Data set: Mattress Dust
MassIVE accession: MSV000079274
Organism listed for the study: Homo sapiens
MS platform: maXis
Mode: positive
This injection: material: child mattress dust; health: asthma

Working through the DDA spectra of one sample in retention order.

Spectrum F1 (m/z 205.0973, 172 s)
(146.060,100) = C9H8NO+ loss of C2H5NO
(118.065,98) = C8H8N+ from *c1c[nH]c2ccccc12
(144.080,52) = C10H10N+ loss of CH3NO2
(143.073,51)
(142.065,40) = C10H8N+ loss of CH5NO2
(132.080,29) = C9H10N+ from *Cc1c[nH]c2ccccc12
(159.093,27) = C10H11N2+ tryptophan immonium
(115.054,26) = C9H7+ loss of C2H6N2O2
(170.060,24) = C11H8NO+ loss of H2O + NH3
(130.065,24) = C9H8N+ indolylmethyl (quinolinium)
(117.058,21)
(188.071,18) = C11H10NO2+ loss of NH3
(147.062,12)
(119.068,10)
(116.057,6)
(144.045,5)
(155.059,4)
(171.063,4)
Tryptophan, C11H12N2O2, [M+H]+, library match (level 2). SMILES NC(Cc1c[nH]c2ccccc12)C(=O)O. Class: Organoheterocyclic compounds / Indoles and derivatives.

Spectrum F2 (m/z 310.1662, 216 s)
(251.092,100) = C13H15O5+ from *CCOC(=O)C=Cc1cc(OC)c(O)c(OC)c1
(175.041,30)
(207.065,23) = C11H11O4+ from *C(=O)C=Cc1cc(OC)c(O)c(OC)c1
(252.095,13)
(164.045,10)
(119.050,9) = C8H7O+
(147.045,7) = C9H7O2+ coumaroyl acylium
(208.073,7)
(235.068,6)
(236.068,6)
(149.020,5)
(177.018,5)
Level 2: Sinapine | C16H24NO5 | [M]+ | COc1cc(C=CC(=O)OCC[N+](C)(C)C)cc(OC)c1O. Class: Cinnamic acids and derivatives.

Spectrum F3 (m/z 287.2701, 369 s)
(226.217,100) = C14H28NO+ loss of C2H7NO
(227.218,16)
(270.242,11) = C16H32NO2+ loss of NH3
Ion C16H35N2O2+, likely [M+H]+ of C16H34N2O2; structure open.
Ranked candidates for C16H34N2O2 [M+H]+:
- N-[2-(2-hydroxyethylamino)ethyl]dodecanamide, CCCCCCCCCCCC(=O)NCCNCCO: 0.47
- N-(2-aminoethyl)-N-(2-hydroxyethyl)dodecanamide, CCCCCCCCCCCC(=O)N(CCN)CCO: 0.05
- not listed: 0.48

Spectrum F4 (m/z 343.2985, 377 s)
(240.235,100) = C15H30NO+
(241.236,34)
(183.174,14) = C12H23O+
(240.741,4)
(109.101,3)
(95.085,2)
(242.239,2)
Ion formula C19H39N2O3+; adduct and structure open. Likely class: Carboxylic acids and derivatives.

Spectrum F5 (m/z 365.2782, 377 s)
(240.231,100) = C15H30NO+
(307.273,88)
(365.279,47) = C19H38N2NaO3+ (precursor)
(262.213,28) = C15H29NNaO+
(241.235,26)
(126.051,17) = C4H9NNaO2+
(308.276,13)
(192.135,10) = C10H19NNaO+
(263.219,6)
(242.238,6)
(183.174,5) = C12H23O+
Lauramidopropyl betaine, CCCCCCCCCCCC(=O)NCCC[N+](C)(C)CC(=O)[O-] or a close isomer (C19H38N2O3, [M+Na]+). Likely class: Carboxylic acids and derivatives.
Ranked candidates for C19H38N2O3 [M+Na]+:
- Lauramidopropyl betaine, CCCCCCCCCCCC(=O)NCCC[N+](C)(C)CC(=O)[O-]: 0.97
- not listed: 0.03

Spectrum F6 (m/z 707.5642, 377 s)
(365.276,100)
(366.281,27)
(262.214,20)
(240.230,15) = C15H30NO+
(126.050,13)
(307.272,13)
(308.272,10) = C18H34N3O+
(381.238,6)
(533.404,5) = C28H54N4NaO4+
(241.233,5)
(362.767,5)
Ion formula C38H76N4NaO6+; adduct and structure open. Likely class: Carboxylic acids and derivatives.

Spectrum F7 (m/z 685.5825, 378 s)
(240.233,100) = C15H30NO+
(241.235,15)
(343.296,13)
(242.235,5)
(344.297,4)
Ion formula C38H77N4O6+; adduct and structure open.
Ranked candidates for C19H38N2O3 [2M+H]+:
- Lauramidopropyl betaine, CCCCCCCCCCCC(=O)NCCC[N+](C)(C)CC(=O)[O-]: 0.30
- not listed: 0.70

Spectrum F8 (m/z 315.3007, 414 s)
(254.247,100) = C16H32NO+ loss of C2H7NO
(255.251,16)
(298.275,12) = C18H36NO2+ loss of NH3
(299.278,4)
(315.303,3) = C18H39N2O2+ (precursor)
Ion C18H39N2O2+, likely [M+H]+ of C18H38N2O2; structure open.
Ranked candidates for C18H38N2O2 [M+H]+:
- N-[2-(2-hydroxyethylamino)ethyl]tetradecanamide, CCCCCCCCCCCCCC(=O)NCCNCCO: 0.30
- N-(2-aminoethyl)-N-(2-hydroxyethyl)tetradecanamide, CCCCCCCCCCCCCC(=O)N(CCN)CCO: 0.07
- not listed: 0.63

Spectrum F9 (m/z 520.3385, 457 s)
(184.073,100) = C5H15NO4P+
(104.106,17) = C5H14NO+
(520.339,13) = C26H51NO7P+ (precursor)
(124.999,11) = C2H6O4P+
(185.077,10)
(502.326,7) = C26H49NO6P+ loss of H2O
(337.266,7)
(166.064,7)
Lipid: LPC 18:2 (C26H50NO7P, [M+H]+).

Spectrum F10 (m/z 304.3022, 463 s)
(212.238,100) = C14H30N+ loss of C7H8
(304.301,73) = C21H38N+ (precursor)
(91.054,20) = C7H7+
(213.240,11)
(92.056,3)
Benzododecinium, CCCCCCCCCCCC[N+](C)(C)Cc1ccccc1 or a close isomer (C21H38N, [M]+). Likely class: Benzene and substituted derivatives.
Ranked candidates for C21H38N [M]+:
- Benzododecinium, CCCCCCCCCCCC[N+](C)(C)Cc1ccccc1: 0.97
- not listed: 0.03

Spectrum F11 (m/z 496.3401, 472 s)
(184.073,100) = C5H15NO4P+
(104.106,17) = C5H14NO+
(496.340,15) = C24H51NO7P+ (precursor)
(124.999,7) = C2H6O4P+
(313.275,6) = C19H37O3+
(185.076,6)
(258.110,4)
(180.996,3)
(162.991,3)
(105.109,3)
(166.064,3)
(478.328,3)
(333.172,3)
(314.277,2)
(332.172,2)
(186.081,2)
(479.344,2)
LPC 16:0, C24H50NO7P, [M+H]+; lysophosphatidylcholine by its class-specific fragments.

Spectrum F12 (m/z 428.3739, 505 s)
(310.310,100) = C20H40NO+
(309.279,46) = C20H37O2+
(311.314,17)
(428.370,6) = C25H50NO4+ (precursor)
(146.080,3)
(312.317,3)
(385.172,2)
Ion formula C25H50NO4+; adduct and structure open.
Ranked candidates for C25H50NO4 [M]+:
- CCCCCCCCC=CCCCCCCCC(=O)OCC[N+](C)(CCO)CCO: 0.19
- not listed: 0.81

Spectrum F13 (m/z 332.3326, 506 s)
(332.332,100) = C23H42N+ (precursor)
(240.269,89) = C16H34N+ loss of C7H8
(91.054,15) = C7H7+
(241.273,15)
(92.057,2)
Benzyl-dimethyl-tetradecylammonium, CCCCCCCCCCCCCC[N+](C)(C)Cc1ccccc1 or a close isomer (C23H42N, [M]+). Likely class: Benzene and substituted derivatives.
Ranked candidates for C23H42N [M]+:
- Benzyl-dimethyl-tetradecylammonium, CCCCCCCCCCCCCC[N+](C)(C)Cc1ccccc1: 0.97
- not listed: 0.03

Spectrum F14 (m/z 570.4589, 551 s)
(133.085,100) = C6H13O3+
(177.112,87) = C8H17O4+
(371.228,42) = C16H35O9+
(553.433,38) = C29H61O9+ loss of NH3
(271.262,28) = C17H35O2+
(183.211,24) = C13H27+
(221.138,21) = C10H21O5+
(134.090,18)
(117.089,15) = C6H13O2+
(570.454,14) = C29H64NO9+ (precursor)
(554.438,13)
(315.292,11)
(327.201,11) = C14H31O8+
(227.234,10) = C15H31O+
(184.212,10)
(239.150,9) = C10H23O6+
(372.228,9)
(316.290,8)
Ion C29H64NO9+, likely [M+NH4]+ of C29H60O9; structure open. Likely class: Organooxygen compounds.
Ranked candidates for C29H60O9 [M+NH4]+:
- CCCCCCCCCCCCCOCCOCCOCCOCCOCCOCCOCCOCCO: 0.28
- CC(C)CCCCCCCCCCOCCOCCOCCOCCOCCOCCOCCOCCO: 0.10
- not listed: 0.62

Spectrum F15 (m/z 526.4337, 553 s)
(133.086,100)
(177.112,78)
(327.203,54) = C14H31O8+
(509.407,20) = C27H57O8+ loss of NH3
(315.290,17)
(283.175,15) = C12H27O7+
(183.210,15) = C13H27+
(239.149,14) = C10H23O6+
(134.088,14)
(447.266,12)
(227.238,11) = C15H31O+
(195.124,11) = C8H19O5+
(117.091,10) = C6H13O2+
(328.205,10)
(221.138,10)
(271.264,9) = C17H35O2+
(127.147,9) = C9H19+
(178.116,9)
Ion C27H60NO8+, likely [M+NH4]+ of C27H56O8; structure open. Likely class: Organooxygen compounds.
Ranked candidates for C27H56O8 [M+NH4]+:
- CCCCCCCCCCCCCOCCOCCOCCOCCOCCOCCOCCO: 0.23
- CC(C)CCCCCCCCCCOCCOCCOCCOCCOCCOCCOCCO: 0.15
- not listed: 0.62

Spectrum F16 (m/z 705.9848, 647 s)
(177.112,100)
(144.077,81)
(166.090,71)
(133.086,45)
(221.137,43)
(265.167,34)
No annotation.

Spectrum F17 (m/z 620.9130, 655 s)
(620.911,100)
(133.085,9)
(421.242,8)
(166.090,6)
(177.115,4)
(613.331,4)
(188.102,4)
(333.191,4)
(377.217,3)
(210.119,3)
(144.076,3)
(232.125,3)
No annotation.

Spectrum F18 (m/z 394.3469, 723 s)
(394.347,100) = C28H44N+ (precursor)
(134.097,20) = C9H12N+
(322.254,17) = C23H32N+ from *C(C)(C)c1ccc(Nc2ccc(C(C)(C)CC(C)(C)C)cc2)cc1
(323.259,12)
(251.167,4)
(324.259,3)
(106.066,2)
(135.098,2)
DODPA, C28H43N, [M+H]+, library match (level 2). SMILES c1cc(Nc2ccc(C(C)(C)CC(C)(C)C)cc2)ccc1C(C)(C)CC(C)(C)C
